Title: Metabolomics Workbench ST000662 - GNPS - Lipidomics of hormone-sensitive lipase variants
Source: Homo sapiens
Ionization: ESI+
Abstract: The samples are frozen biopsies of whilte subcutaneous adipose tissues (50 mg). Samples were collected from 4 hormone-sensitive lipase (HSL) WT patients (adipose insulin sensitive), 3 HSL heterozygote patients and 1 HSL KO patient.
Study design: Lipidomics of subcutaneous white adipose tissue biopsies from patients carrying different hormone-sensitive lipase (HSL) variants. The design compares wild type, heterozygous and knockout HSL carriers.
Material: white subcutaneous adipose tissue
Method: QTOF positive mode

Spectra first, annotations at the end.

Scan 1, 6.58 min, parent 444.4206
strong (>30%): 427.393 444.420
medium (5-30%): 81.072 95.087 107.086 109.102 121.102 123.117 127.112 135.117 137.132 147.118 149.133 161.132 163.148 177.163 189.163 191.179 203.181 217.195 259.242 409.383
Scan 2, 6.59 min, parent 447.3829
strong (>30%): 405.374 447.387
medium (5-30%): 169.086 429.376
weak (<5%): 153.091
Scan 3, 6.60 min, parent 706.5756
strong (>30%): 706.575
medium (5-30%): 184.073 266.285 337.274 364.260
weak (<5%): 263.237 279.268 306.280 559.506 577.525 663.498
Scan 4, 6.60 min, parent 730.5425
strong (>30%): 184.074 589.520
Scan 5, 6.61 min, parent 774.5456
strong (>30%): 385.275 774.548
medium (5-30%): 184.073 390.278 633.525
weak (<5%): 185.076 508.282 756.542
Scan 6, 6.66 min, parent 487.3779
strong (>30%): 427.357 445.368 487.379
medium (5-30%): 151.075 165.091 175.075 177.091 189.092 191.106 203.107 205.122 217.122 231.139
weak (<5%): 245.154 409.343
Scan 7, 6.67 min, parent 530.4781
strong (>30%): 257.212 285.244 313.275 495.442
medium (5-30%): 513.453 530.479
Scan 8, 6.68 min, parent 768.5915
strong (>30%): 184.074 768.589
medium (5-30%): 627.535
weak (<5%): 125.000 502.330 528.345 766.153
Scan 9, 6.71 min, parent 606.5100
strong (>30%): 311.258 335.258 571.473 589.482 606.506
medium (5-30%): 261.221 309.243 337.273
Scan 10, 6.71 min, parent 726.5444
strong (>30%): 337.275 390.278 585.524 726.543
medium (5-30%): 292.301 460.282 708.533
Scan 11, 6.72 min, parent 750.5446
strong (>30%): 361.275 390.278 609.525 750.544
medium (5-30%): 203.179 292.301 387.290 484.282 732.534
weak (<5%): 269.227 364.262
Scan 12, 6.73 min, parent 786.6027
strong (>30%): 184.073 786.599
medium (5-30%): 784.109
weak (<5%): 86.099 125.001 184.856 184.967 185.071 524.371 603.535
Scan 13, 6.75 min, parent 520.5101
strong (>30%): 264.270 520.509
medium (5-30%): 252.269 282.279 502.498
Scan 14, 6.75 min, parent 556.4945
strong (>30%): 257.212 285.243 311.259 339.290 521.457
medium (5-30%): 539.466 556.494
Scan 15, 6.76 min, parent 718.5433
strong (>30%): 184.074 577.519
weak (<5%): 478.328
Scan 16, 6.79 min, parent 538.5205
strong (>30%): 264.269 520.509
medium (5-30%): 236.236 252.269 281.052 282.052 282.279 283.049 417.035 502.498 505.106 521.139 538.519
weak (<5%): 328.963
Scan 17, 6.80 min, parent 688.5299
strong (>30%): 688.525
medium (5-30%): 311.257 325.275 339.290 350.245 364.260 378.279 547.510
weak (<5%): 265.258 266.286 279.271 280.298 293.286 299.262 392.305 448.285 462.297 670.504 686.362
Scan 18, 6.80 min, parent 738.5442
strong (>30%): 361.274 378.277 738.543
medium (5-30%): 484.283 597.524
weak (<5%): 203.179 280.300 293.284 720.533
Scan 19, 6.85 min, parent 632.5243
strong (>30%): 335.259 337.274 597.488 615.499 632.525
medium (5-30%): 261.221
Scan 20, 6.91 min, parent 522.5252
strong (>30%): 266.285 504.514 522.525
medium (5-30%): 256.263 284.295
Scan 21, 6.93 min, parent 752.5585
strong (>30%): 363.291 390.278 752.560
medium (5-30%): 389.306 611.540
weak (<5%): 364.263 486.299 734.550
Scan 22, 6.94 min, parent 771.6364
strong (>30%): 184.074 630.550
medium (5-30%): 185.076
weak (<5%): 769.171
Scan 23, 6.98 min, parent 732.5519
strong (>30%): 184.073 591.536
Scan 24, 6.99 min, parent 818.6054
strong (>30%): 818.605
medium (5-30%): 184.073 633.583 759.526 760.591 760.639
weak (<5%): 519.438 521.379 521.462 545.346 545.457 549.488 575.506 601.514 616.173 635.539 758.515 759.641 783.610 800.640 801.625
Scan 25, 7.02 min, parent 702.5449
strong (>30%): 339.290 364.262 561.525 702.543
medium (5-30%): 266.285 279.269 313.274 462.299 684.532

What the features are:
1 (444.4206): Ion formula probably C30H54NO+.
Assigned peaks: 107.086: C8H11+; 109.102: C8H13+; 121.102: C9H13+; 123.117: C9H15+; 127.112: C8H15O+; 135.117: C10H15+; 137.132: C10H17+; 147.118: C11H15+; 149.133: C11H17+; 161.132: C12H17+; 163.148: C12H19+; 177.163: C13H21+; 189.163: C14H21+; 191.179: C14H23+; 203.181: C15H23+; 217.195: C16H25+; 259.242: C19H31+; 409.383: C30H49+ (H2O + NH3 lost); 427.393: C30H51O+ (NH3 lost); 444.420: C30H54NO+ (precursor)
2 (447.3829): Ion formula C29H51O3+; adduct and structure open.
Assigned peaks: 153.091: C9H13O2+; 169.086: C9H13O3+; 405.374: C27H49O2+ (C2H2O lost); 429.376: C29H49O2+ (H2O lost); 447.387: C29H51O3+ (precursor)
3 (706.5756): [M+H]+ of PC O-31:0, C39H80NO7P (rule-based lipid annotation).
Assigned peaks: 184.073: C5H15NO4P+; 263.237: C18H31O+; 266.285: C18H36N+; 279.268: C19H35O+; 306.280: C20H36NO+; 337.274: C21H37O3+; 364.260: C18H39NO4P+; 559.506: C37H67O3+; 577.525: C37H69O4+; 706.575: C39H81NO7P+ (precursor)
4 (730.5425): Ion formula C40H77NO8P+; adduct and structure open.
Assigned peaks: 184.074: C5H15NO4P+; 589.520: C38H69O4+
5 (774.5456): Ion formula C45H77NO7P+; adduct and structure open. Likely class: Glycerophospholipids.
Assigned peaks: 184.073: C5H15NO4P+; 508.282: C27H43NO6P+; 633.525: C43H69O3+; 774.548: C45H77NO7P+ (precursor)
6 (487.3779): Ion formula C31H51O4+; adduct and structure open. Likely class: Prenol lipids.
Assigned peaks: 151.075: C9H11O2+; 165.091: C10H13O2+; 175.075: C11H11O2+; 177.091: C11H13O2+; 189.092: C12H13O2+; 191.106: C12H15O2+; 203.107: C13H15O2+; 205.122: C13H17O2+; 217.122: C14H17O2+; 231.139: C15H19O2+; 245.154: C16H21O2+; 427.357: C29H47O2+ (C2H4O2 lost); 445.368: C29H49O3+ (C2H2O lost); 487.379: C31H51O4+ (precursor)
7 (530.4781): Fragments are those of a diacylglycerol. Mass fits DG 28:0, C31H60O5, as [M+NH4]+. Only the total of carbons and double bonds is known.
Assigned peaks: 257.212: C15H29O3+; 285.244: C17H33O3+; 313.275: C19H37O3+; 495.442: C31H59O4+ (H2O + NH3 lost); 513.453: C31H61O5+ (NH3 lost); 530.479: C31H64NO5+ (precursor)
8 (768.5915): ether phosphatidylcholine; PC O-36:4; C44H82NO7P; [M+H]+.
Assigned peaks: 125.000: C2H6O4P+; 184.074: C5H15NO4P+; 502.330: C26H49NO6P+; 528.345: C28H51NO6P+; 627.535: C41H71O4+; 768.589: C44H83NO7P+ (precursor)
9 (606.5100): Lipid: DG 16:1_18:3 (C37H64O5, [M+NH4]+).
Assigned peaks: 261.221: C18H29O+; 309.243: C19H33O3+; 311.258: C19H35O3+; 335.258: C21H35O3+; 337.273: C21H37O3+; 571.473: C37H63O4+ (H2O + NH3 lost); 589.482: C37H65O5+ (NH3 lost); 606.506: C37H68NO5+ (precursor)
10 (726.5444): Lipid PE O-36:4 (C41H76NO7P, [M+H]+); chains and positions are not fixed.
Assigned peaks: 292.301: C20H38N+; 337.275: C21H37O3+; 460.282: C23H43NO6P+; 585.524: C39H69O3+; 708.533: C41H75NO6P+ (H2O lost); 726.543: C41H77NO7P+ (precursor)
11 (750.5446): Likely formula C43H76NO7P ([M+H]+, ion C43H77NO7P+). Likely class: Glycerophospholipids.
Assigned peaks: 203.179: C15H23+; 269.227: C20H29+; 292.301: C20H38N+; 361.275: C23H37O3+; 387.290: C25H39O3+; 484.282: C25H43NO6P+; 609.525: C41H69O3+; 732.534: C43H75NO6P+ (H2O lost); 750.544: C43H77NO7P+ (precursor)
12 (786.6027): Fragments are those of a phosphatidylcholine. Mass fits PC 36:2, C44H84NO8P, as [M+H]+. Only the total of carbons and double bonds is known.
Assigned peaks: 125.001: C2H6O4P+; 184.073: C5H15NO4P+; 524.371: C26H55NO7P+; 603.535: C39H71O4+; 786.599: C44H85NO8P+ (precursor)
13 (520.5101): Ion formula C34H66NO2+; adduct and structure open. Likely class: Sphingolipids. May be an in-source fragment of 16.
Assigned peaks: 252.269: C17H34N+; 264.270: C18H34N+; 282.279: C18H36NO+; 502.498: C34H64NO+ (H2O lost); 520.509: C34H66NO2+ (precursor)
14 (556.4945): Lipid: DG 30:1 (C33H62O5, [M+NH4]+). Sum composition; the individual chains are not resolved.
Assigned peaks: 257.212: C15H29O3+; 285.243: C17H33O3+; 311.259: C19H35O3+; 339.290: C21H39O3+; 521.457: C33H61O4+ (H2O + NH3 lost); 539.466: C33H63O5+ (NH3 lost); 556.494: C33H66NO5+ (precursor)
15 (718.5433): Ion formula C39H77NO8P+; adduct and structure open.
Assigned peaks: 184.074: C5H15NO4P+; 478.328: C24H49NO6P+; 577.519: C37H69O4+
16 (538.5205): Fragments are those of a ceramide. Mass fits Cer 18:1;O2/16:0, C34H67NO3, as [M+H]+.
Assigned peaks: 236.236: C16H30N+; 252.269: C17H34N+; 264.269: C18H34N+; 282.279: C18H36NO+; 502.498: C34H64NO+ (2 H2O lost); 520.509: C34H66NO2+ (H2O lost); 538.519: C34H68NO3+ (precursor)
17 (688.5299): Likely formula C38H74NO7P ([M+H]+, ion C38H75NO7P+).
Assigned peaks: 266.286: C18H36N+; 279.271: C19H35O+; 293.286: C20H37O+; 299.262: C21H33N+•; 311.257: C19H35O3+; 325.275: C20H37O3+; 339.290: C21H39O3+; 350.245: C17H37NO4P+; 364.260: C18H39NO4P+; 448.285: C22H43NO6P+; 462.297: C23H45NO6P+; 547.510: C36H67O3+; 688.525: C38H75NO7P+ (precursor)
18 (738.5442): Likely formula C42H76NO7P ([M+H]+, ion C42H77NO7P+). Likely class: Glycerophospholipids.
Assigned peaks: 203.179: C15H23+; 280.300: C19H38N+; 293.284: C20H37O+; 361.274: C23H37O3+; 378.277: C19H41NO4P+; 484.283: C25H43NO6P+; 597.524: C40H69O3+; 720.533: C42H75NO6P+ (H2O lost); 738.543: C42H77NO7P+ (precursor)
19 (632.5243): Level 3: DG 18:2_18:3 | C39H66O5 | [M+NH4]+.
Assigned peaks: 261.221: C18H29O+; 335.259: C21H35O3+; 337.274: C21H37O3+; 597.488: C39H65O4+ (H2O + NH3 lost); 615.499: C39H67O5+ (NH3 lost); 632.525: C39H70NO5+ (precursor)
20 (522.5252): Ion formula C34H68NO2+; adduct and structure open.
Assigned peaks: 256.263: C16H34NO+; 266.285: C18H36N+; 284.295: C18H38NO+; 504.514: C34H66NO+ (H2O lost); 522.525: C34H68NO2+ (precursor)
21 (752.5585): Likely formula C43H78NO7P ([M+H]+, ion C43H79NO7P+). Likely class: Glycerophospholipids.
Assigned peaks: 363.291: C23H39O3+; 389.306: C25H41O3+; 486.299: C25H45NO6P+; 611.540: C41H71O3+; 734.550: C43H77NO6P+ (H2O lost); 752.560: C43H79NO7P+ (precursor)
22 (771.6364): sphingomyelin; SM 39:2;O2; C44H87N2O6P; [M+H]+.
Assigned peaks: 184.074: C5H15NO4P+
23 (732.5519): Ion formula C40H79NO8P+; adduct and structure open. Likely class: Glycerophospholipids.
Assigned peaks: 184.073: C5H15NO4P+; 591.536: C38H71O4+
24 (818.6054): [M+H]+ of PC O-40:7, C48H84NO7P (rule-based lipid annotation).
Assigned peaks: 184.073: C5H15NO4P+; 521.379: C31H54O4P+; 545.457: C35H61O4+; 549.488: C35H65O4+; 575.506: C37H67O4+; 633.583: C41H77O4+; 818.605: C48H85NO7P+ (precursor)
25 (702.5449): Likely formula C39H76NO7P ([M+H]+, ion C39H77NO7P+). Likely class: Glycerophospholipids.
Assigned peaks: 266.285: C18H36N+; 279.269: C19H35O+; 313.274: C19H37O3+; 339.290: C21H39O3+; 462.299: C23H45NO6P+; 561.525: C37H69O3+; 684.532: C39H75NO6P+ (H2O lost); 702.543: C39H77NO7P+ (precursor)
